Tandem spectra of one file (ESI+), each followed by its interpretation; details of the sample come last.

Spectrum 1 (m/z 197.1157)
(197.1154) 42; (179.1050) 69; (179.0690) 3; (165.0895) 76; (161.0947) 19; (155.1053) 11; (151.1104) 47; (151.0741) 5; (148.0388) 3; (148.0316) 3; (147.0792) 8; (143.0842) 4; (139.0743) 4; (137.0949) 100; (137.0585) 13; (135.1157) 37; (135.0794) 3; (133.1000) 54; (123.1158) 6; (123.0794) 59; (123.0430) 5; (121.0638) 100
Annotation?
Composition C11H17O3+; not identified further. RT = 284 s.
Fragment ions: 121.0638 C8H9O+; 123.0430 C7H7O2+; 123.0794 C8H11O+; 123.1158 C9H15+; 133.1000 C10H13+; 135.1157 C10H15+; 137.0585 C8H9O2+; 137.0949 C9H13O+; 139.0743 C8H11O2+; 147.0792 C10H11O+; 151.0741 C9H11O2+; 151.1104 C10H15O+; 155.1053 C9H15O2+; 161.0947 C11H13O+; 165.0895 C10H13O2+; 179.1050 C11H15O2+; 197.1154 C11H17O3+ precursor

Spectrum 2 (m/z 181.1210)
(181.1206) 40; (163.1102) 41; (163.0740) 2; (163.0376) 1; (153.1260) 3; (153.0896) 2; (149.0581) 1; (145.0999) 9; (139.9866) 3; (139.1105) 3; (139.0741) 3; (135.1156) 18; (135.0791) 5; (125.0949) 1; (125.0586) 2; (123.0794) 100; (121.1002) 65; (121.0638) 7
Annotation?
Composition C11H17O2+; not identified further. RT = 292 s.
Fragment ions: 121.0638 C8H9O+; 121.1002 C9H13+; 123.0794 C8H11O+; 135.0791 C9H11O+; 135.1156 C10H15+; 145.0999 C11H13+; 163.1102 C11H15O+; 181.1206 C11H17O2+ precursor

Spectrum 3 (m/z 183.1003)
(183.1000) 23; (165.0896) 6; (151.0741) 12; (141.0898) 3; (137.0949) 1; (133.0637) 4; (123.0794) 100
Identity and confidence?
Composition C10H15O3+; not identified further. RT = 282 s.
Fragment ions: 123.0794 C8H11O+; 151.0741 C9H11O2+; 165.0896 C10H13O2+; 183.1000 C10H15O3+ precursor

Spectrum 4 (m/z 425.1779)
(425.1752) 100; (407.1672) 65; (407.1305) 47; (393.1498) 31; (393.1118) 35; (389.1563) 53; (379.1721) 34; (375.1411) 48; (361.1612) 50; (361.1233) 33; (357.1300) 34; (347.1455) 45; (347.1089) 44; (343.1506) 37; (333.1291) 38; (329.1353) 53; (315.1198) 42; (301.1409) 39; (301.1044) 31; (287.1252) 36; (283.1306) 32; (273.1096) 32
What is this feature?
Ion C21H29O9+, likely [M+H]+ of C21H28O9; structure open. RT = 293 s.
Fragment ions: 273.1096 C16H17O4+; 283.1306 C18H19O3+; 287.1252 C17H19O4+; 301.1409 C18H21O4+; 315.1198 C18H19O5+; 329.1353 C19H21O5+; 343.1506 C20H23O5+; 347.1089 C18H19O7+; 347.1455 C19H23O6+; 357.1300 C20H21O6+; 361.1612 C20H25O6+; 375.1411 C20H23O7+; 379.1721 C20H27O7+; 389.1563 C21H25O7+; 393.1498 C20H25O8+; 407.1672 C21H27O8+; 425.1752 C21H29O9+ precursor

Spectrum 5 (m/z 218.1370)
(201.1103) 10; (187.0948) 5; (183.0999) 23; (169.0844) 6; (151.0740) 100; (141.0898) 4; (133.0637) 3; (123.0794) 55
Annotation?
Composition C10H20NO4+; not identified further. RT = 295 s.
Fragment ions: 123.0794 C8H11O+; 151.0740 C9H11O2+; 169.0844 C9H13O3+; 183.0999 C10H15O3+; 187.0948 C9H15O4+; 201.1103 C10H17O4+

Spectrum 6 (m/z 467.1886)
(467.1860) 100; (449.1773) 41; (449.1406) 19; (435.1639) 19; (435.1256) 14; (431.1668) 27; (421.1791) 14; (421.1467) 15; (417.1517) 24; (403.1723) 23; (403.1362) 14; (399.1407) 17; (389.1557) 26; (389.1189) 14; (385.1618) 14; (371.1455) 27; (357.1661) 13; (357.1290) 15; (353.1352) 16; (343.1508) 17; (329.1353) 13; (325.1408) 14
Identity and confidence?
Ion C23H31O10+, likely [M+H]+ of C23H30O10; structure open. RT = 307 s.
Fragment ions: 325.1408 C20H21O4+; 329.1353 C19H21O5+; 343.1508 C20H23O5+; 353.1352 C21H21O5+; 357.1661 C21H25O5+; 371.1455 C21H23O6+; 385.1618 C22H25O6+; 389.1189 C20H21O8+; 389.1557 C21H25O7+; 399.1407 C22H23O7+; 403.1362 C21H23O8+; 403.1723 C22H27O7+; 417.1517 C22H25O8+; 421.1467 C21H25O9+; 431.1668 C23H27O8+; 449.1773 C23H29O9+; 467.1860 C23H31O10+ precursor

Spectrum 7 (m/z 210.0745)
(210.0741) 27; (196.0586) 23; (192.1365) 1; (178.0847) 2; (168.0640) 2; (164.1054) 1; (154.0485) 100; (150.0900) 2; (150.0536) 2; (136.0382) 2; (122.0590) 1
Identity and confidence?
Composition C10H12NO4+; not identified further. RT = 291 s.
Fragment ions: 154.0485 C7H8NO3+; 196.0586 C9H10NO4+; 210.0741 C10H12NO4+ precursor

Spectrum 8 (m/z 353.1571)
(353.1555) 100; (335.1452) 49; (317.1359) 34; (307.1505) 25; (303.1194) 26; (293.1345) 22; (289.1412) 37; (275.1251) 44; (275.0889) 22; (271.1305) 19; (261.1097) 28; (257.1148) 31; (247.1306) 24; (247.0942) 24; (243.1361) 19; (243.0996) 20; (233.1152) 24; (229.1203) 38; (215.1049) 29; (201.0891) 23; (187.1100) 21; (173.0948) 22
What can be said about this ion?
Ion C18H25O7+, likely [M+H]+ of C18H24O7; structure open. RT = 297 s.
Fragment ions: 173.0948 C12H13O+; 187.1100 C13H15O+; 201.0891 C13H13O2+; 215.1049 C14H15O2+; 229.1203 C15H17O2+; 233.1152 C14H17O3+; 243.0996 C15H15O3+; 243.1361 C16H19O2+; 247.0942 C14H15O4+; 247.1306 C15H19O3+; 257.1148 C16H17O3+; 261.1097 C15H17O4+; 271.1305 C17H19O3+; 275.0889 C15H15O5+; 275.1251 C16H19O4+; 289.1412 C17H21O4+; 303.1194 C17H19O5+; 307.1505 C17H23O5+; 317.1359 C18H21O5+; 335.1452 C18H23O6+; 353.1555 C18H25O7+ precursor

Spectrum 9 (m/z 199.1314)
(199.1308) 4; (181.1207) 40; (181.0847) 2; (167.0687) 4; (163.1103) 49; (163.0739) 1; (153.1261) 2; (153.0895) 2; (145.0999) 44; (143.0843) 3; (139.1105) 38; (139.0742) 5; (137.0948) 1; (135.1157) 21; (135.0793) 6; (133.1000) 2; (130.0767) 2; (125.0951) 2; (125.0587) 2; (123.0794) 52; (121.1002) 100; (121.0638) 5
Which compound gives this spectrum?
Composition C11H19O3+; not identified further. RT = 308 s.
Fragment ions: 121.0638 C8H9O+; 121.1002 C9H13+; 123.0794 C8H11O+; 135.0793 C9H11O+; 135.1157 C10H15+; 139.0742 C8H11O2+; 139.1105 C9H15O+; 145.0999 C11H13+; 163.1103 C11H15O+; 181.1207 C11H17O2+; 199.1308 C11H19O3+ precursor

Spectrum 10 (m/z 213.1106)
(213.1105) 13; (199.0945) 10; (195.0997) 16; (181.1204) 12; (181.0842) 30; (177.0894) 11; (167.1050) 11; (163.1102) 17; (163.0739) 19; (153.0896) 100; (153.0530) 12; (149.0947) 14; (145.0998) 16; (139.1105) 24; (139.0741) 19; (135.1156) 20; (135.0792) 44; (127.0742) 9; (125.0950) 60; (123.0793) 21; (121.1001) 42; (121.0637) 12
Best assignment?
Composition C11H17O4+; not identified further. RT = 290 s.
Fragment ions: 121.0637 C8H9O+; 121.1001 C9H13+; 123.0793 C8H11O+; 125.0950 C8H13O+; 127.0742 C7H11O2+; 135.0792 C9H11O+; 135.1156 C10H15+; 139.0741 C8H11O2+; 139.1105 C9H15O+; 149.0947 C10H13O+; 153.0530 C8H9O3+; 153.0896 C9H13O2+; 163.0739 C10H11O2+; 167.1050 C10H15O2+; 177.0894 C11H13O2+; 181.0842 C10H13O3+; 195.0997 C11H15O3+; 199.0945 C10H15O4+; 213.1105 C11H17O4+ precursor

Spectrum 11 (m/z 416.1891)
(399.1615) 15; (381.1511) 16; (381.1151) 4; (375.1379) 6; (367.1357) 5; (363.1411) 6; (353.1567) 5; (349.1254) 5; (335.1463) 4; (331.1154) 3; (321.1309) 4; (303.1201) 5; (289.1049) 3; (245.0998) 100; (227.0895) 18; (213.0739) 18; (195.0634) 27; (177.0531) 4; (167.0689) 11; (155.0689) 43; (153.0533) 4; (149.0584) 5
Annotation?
Ion C19H30NO9+, likely [M+NH4]+ of C19H26O9; structure open. RT = 279 s.
Fragment ions: 149.0584 C9H9O2+; 155.0689 C8H11O3+; 167.0689 C9H11O3+; 195.0634 C10H11O4+; 213.0739 C10H13O5+; 227.0895 C11H15O5+; 245.0998 C11H17O6+; 303.1201 C17H19O5+; 321.1309 C17H21O6+; 335.1463 C18H23O6+; 349.1254 C18H21O7+; 353.1567 C18H25O7+; 363.1411 C19H23O7+; 367.1357 C18H23O8+; 381.1511 C19H25O8+; 399.1615 C19H27O9+

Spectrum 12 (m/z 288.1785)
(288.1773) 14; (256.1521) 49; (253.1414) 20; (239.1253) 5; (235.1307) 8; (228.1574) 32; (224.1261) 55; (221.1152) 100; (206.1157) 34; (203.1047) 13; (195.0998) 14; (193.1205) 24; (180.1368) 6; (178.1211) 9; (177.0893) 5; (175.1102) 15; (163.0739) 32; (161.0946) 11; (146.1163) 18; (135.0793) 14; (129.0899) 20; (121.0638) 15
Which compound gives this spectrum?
Composition C14H26NO5+; not identified further. RT = 310 s.
Fragment ions: 121.0638 C8H9O+; 129.0899 C7H13O2+; 135.0793 C9H11O+; 146.1163 C7H16NO2+; 161.0946 C11H13O+; 175.1102 C12H15O+; 177.0893 C11H13O2+; 178.1211 C11H16NO+; 180.1368 C11H18NO+; 193.1205 C12H17O2+; 195.0998 C11H15O3+; 203.1047 C13H15O2+; 206.1157 C12H16NO2+; 221.1152 C13H17O3+; 224.1261 C12H18NO3+; 228.1574 C12H22NO3+; 235.1307 C14H19O3+; 239.1253 C13H19O4+; 253.1414 C14H21O4+; 256.1521 C13H22NO4+; 288.1773 C14H26NO5+ precursor

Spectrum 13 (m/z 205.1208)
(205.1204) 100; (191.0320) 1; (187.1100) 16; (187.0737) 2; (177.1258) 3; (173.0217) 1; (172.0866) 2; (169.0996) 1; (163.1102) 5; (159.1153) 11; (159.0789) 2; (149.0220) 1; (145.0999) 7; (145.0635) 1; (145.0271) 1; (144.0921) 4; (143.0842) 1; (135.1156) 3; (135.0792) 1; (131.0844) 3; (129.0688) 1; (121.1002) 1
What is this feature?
Composition C13H17O2+; not identified further. RT = 306 s.
Fragment ions: 121.1002 C9H13+; 129.0688 C10H9+; 131.0844 C10H11+; 135.0792 C9H11O+; 135.1156 C10H15+; 143.0842 C11H11+; 144.0921 C11H12+•; 145.0635 C10H9O+; 145.0999 C11H13+; 159.0789 C11H11O+; 159.1153 C12H15+; 163.1102 C11H15O+; 169.0996 C13H13+; 172.0866 C12H12O+•; 177.1258 C12H17O+; 187.1100 C13H15O+; 205.1204 C13H17O2+ precursor

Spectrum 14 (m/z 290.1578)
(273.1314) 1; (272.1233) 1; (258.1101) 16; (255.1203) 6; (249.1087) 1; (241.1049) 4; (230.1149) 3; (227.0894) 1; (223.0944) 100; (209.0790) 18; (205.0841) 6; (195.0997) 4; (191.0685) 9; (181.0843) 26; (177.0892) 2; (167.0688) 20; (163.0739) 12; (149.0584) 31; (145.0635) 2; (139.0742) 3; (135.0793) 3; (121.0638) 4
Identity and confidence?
Ion C13H24NO6+, likely [M+NH4]+ of C13H20O6; structure open. RT = 303 s.
Fragment ions: 121.0638 C8H9O+; 149.0584 C9H9O2+; 163.0739 C10H11O2+; 181.0843 C10H13O3+; 191.0685 C11H11O3+; 195.0997 C11H15O3+; 205.0841 C12H13O3+; 209.0790 C11H13O4+; 223.0944 C12H15O4+; 255.1203 C13H19O5+

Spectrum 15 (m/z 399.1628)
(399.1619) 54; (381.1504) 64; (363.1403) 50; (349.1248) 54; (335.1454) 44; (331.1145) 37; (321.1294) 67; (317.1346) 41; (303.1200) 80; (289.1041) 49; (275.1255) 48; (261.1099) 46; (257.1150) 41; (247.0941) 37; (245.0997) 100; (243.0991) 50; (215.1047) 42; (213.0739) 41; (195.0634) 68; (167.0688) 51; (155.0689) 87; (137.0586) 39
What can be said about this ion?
Ion C19H27O9+, likely [M+H]+ of C19H26O9; structure open. RT = 279 s.
Fragment ions: 137.0586 C8H9O2+; 155.0689 C8H11O3+; 167.0688 C9H11O3+; 195.0634 C10H11O4+; 213.0739 C10H13O5+; 215.1047 C14H15O2+; 245.0997 C11H17O6+; 247.0941 C14H15O4+; 257.1150 C16H17O3+; 261.1099 C15H17O4+; 275.1255 C16H19O4+; 289.1041 C16H17O5+; 303.1200 C17H19O5+; 317.1346 C18H21O5+; 331.1145 C18H19O6+; 335.1454 C18H23O6+; 349.1248 C18H21O7+; 363.1403 C19H23O7+; 381.1504 C19H25O8+; 399.1619 C19H27O9+ precursor

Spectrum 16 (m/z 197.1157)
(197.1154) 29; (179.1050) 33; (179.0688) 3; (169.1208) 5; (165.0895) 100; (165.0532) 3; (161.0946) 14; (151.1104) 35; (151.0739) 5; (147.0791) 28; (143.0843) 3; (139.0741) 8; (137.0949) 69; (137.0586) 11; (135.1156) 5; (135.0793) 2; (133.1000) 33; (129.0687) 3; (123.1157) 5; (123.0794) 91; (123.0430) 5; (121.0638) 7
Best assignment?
Composition C11H17O3+; not identified further. RT = 305 s.
Fragment ions: 121.0638 C8H9O+; 123.0430 C7H7O2+; 123.0794 C8H11O+; 123.1157 C9H15+; 133.1000 C10H13+; 135.1156 C10H15+; 137.0586 C8H9O2+; 137.0949 C9H13O+; 139.0741 C8H11O2+; 147.0791 C10H11O+; 151.0739 C9H11O2+; 151.1104 C10H15O+; 161.0946 C11H13O+; 165.0895 C10H13O2+; 169.1208 C10H17O2+; 179.1050 C11H15O2+; 197.1154 C11H17O3+ precursor

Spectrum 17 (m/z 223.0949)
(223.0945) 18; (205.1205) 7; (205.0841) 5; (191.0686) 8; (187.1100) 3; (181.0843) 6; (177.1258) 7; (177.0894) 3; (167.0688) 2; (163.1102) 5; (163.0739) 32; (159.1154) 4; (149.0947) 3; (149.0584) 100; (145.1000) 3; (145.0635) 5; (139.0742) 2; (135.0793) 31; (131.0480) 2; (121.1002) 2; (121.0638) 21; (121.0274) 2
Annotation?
Composition C12H15O4+; not identified further. May be an in-source fragment of scan 14. RT = 303 s.
Fragment ions: 121.0638 C8H9O+; 135.0793 C9H11O+; 145.0635 C10H9O+; 149.0584 C9H9O2+; 163.0739 C10H11O2+; 181.0843 C10H13O3+; 191.0686 C11H11O3+; 205.0841 C12H13O3+; 223.0945 C12H15O4+ precursor

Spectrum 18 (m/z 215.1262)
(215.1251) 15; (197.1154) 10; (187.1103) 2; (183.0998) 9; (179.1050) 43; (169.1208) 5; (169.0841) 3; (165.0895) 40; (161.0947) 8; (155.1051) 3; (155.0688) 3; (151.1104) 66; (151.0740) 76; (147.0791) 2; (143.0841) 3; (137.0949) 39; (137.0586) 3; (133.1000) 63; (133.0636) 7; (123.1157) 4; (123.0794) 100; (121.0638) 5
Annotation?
Composition C11H19O4+; not identified further. RT = 285 s.
Fragment ions: 121.0638 C8H9O+; 123.0794 C8H11O+; 133.0636 C9H9O+; 133.1000 C10H13+; 137.0949 C9H13O+; 151.0740 C9H11O2+; 151.1104 C10H15O+; 161.0947 C11H13O+; 165.0895 C10H13O2+; 169.1208 C10H17O2+; 179.1050 C11H15O2+; 183.0998 C10H15O3+; 197.1154 C11H17O3+; 215.1251 C11H19O4+ precursor

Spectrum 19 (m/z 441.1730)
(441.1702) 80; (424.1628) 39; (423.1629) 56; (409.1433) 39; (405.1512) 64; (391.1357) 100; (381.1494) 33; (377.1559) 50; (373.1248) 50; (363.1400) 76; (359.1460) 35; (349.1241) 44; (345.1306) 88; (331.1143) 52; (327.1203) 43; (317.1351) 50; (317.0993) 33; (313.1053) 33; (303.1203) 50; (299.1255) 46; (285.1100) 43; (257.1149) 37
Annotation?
Ion C21H29O10+, likely [M+H]+ of C21H28O10; structure open. RT = 300 s.
Fragment ions: 257.1149 C16H17O3+; 299.1255 C18H19O4+; 303.1203 C17H19O5+; 313.1053 C18H17O5+; 317.1351 C18H21O5+; 327.1203 C19H19O5+; 331.1143 C18H19O6+; 345.1306 C19H21O6+; 349.1241 C18H21O7+; 359.1460 C20H23O6+; 363.1400 C19H23O7+; 373.1248 C20H21O7+; 377.1559 C20H25O7+; 391.1357 C20H23O8+; 405.1512 C21H25O8+; 441.1702 C21H29O10+ precursor

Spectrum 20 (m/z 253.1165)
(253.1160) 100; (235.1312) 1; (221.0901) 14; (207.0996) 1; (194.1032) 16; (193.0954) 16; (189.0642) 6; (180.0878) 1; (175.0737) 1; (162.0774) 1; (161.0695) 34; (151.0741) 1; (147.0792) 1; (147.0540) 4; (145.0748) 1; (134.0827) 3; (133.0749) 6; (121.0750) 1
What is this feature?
Composition C12H17N2O4+; not identified further. RT = 285 s.
Fragment ions: 133.0749 C8H9N2+; 145.0748 C9H9N2+; 147.0540 C8H7N2O+; 161.0695 C9H9N2O+; 189.0642 C10H9N2O2+; 193.0954 C10H13N2O2+; 194.1032 C10H14N2O2+•; 221.0901 C11H13N2O3+; 253.1160 C12H17N2O4+ precursor

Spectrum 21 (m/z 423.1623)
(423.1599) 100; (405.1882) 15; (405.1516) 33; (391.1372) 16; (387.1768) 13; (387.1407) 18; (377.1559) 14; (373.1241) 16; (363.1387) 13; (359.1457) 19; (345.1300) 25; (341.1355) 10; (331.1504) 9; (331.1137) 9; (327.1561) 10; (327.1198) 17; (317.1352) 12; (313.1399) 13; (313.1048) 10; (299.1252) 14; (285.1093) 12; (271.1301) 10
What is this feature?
Composition C21H27O9+; not identified further. May be an in-source fragment of scan 19. RT = 296 s.
Fragment ions: 271.1301 C17H19O3+; 285.1093 C17H17O4+; 299.1252 C18H19O4+; 313.1048 C18H17O5+; 313.1399 C19H21O4+; 317.1352 C18H21O5+; 327.1198 C19H19O5+; 327.1561 C20H23O4+; 331.1137 C18H19O6+; 331.1504 C19H23O5+; 341.1355 C20H21O5+; 345.1300 C19H21O6+; 359.1457 C20H23O6+; 373.1241 C20H21O7+; 377.1559 C20H25O7+; 387.1407 C21H23O7+; 405.1516 C21H25O8+; 423.1599 C21H27O9+ precursor

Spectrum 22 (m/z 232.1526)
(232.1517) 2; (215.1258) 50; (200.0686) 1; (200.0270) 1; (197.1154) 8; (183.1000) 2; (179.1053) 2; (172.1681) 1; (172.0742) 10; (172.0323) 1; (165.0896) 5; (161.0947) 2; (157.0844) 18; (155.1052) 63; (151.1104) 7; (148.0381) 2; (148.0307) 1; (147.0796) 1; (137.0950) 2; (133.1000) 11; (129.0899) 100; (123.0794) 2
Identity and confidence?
Composition C11H22NO4+; not identified further. RT = 304 s.
Fragment ions: 129.0899 C7H13O2+; 133.1000 C10H13+; 151.1104 C10H15O+; 155.1052 C9H15O2+; 157.0844 C8H13O3+; 165.0896 C10H13O2+; 197.1154 C11H17O3+; 215.1258 C11H19O4+; 232.1517 C11H22NO4+ precursor

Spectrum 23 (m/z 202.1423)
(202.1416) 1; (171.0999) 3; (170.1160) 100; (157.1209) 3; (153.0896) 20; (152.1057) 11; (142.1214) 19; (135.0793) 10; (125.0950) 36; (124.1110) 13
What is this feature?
Composition C10H20NO3+; not identified further. RT = 284 s.
Fragment ions: 124.1110 C8H14N+; 125.0950 C8H13O+; 135.0793 C9H11O+; 142.1214 C8H16NO+; 152.1057 C9H14NO+; 153.0896 C9H13O2+; 170.1160 C9H16NO2+; 202.1416 C10H20NO3+ precursor

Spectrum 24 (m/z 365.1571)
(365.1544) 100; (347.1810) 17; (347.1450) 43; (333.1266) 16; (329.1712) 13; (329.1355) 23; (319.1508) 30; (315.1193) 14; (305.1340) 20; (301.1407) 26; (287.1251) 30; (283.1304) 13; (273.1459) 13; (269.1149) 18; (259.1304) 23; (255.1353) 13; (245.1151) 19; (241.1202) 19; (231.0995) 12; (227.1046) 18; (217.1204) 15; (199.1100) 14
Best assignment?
Composition C19H25O7+; not identified further. RT = 305 s.
Fragment ions: 199.1100 C14H15O+; 217.1204 C14H17O2+; 227.1046 C15H15O2+; 231.0995 C14H15O3+; 241.1202 C16H17O2+; 245.1151 C15H17O3+; 255.1353 C17H19O2+; 259.1304 C16H19O3+; 269.1149 C17H17O3+; 273.1459 C17H21O3+; 283.1304 C18H19O3+; 287.1251 C17H19O4+; 301.1407 C18H21O4+; 315.1193 C18H19O5+; 319.1508 C18H23O5+; 329.1355 C19H21O5+; 347.1450 C19H23O6+; 365.1544 C19H25O7+ precursor

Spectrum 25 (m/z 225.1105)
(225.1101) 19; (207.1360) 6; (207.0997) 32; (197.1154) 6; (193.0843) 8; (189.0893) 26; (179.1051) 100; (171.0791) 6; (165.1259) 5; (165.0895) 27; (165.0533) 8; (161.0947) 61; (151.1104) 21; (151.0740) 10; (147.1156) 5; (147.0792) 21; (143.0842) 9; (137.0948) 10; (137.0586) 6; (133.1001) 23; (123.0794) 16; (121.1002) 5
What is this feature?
Composition C12H17O4+; not identified further. RT = 311 s.
Fragment ions: 121.1002 C9H13+; 123.0794 C8H11O+; 133.1001 C10H13+; 137.0586 C8H9O2+; 137.0948 C9H13O+; 143.0842 C11H11+; 147.0792 C10H11O+; 147.1156 C11H15+; 151.0740 C9H11O2+; 151.1104 C10H15O+; 161.0947 C11H13O+; 165.0533 C9H9O3+; 165.0895 C10H13O2+; 171.0791 C12H11O+; 179.1051 C11H15O2+; 189.0893 C12H13O2+; 193.0843 C11H13O3+; 197.1154 C11H17O3+; 207.0997 C12H15O3+; 225.1101 C12H17O4+ precursor

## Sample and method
MS platform: Orbitrap Fusion
Preparation in this study: Positive mode LC-MS/MS on an Orbitrap Fusion; MS2 acquisition.
Sample metadata: method: positive mode, MS2, Orbitrap Fusion
Title: DOM Interlab-LCMS 2021 - lab20
Keywords: Marine DOM, algal extracts, interlab study
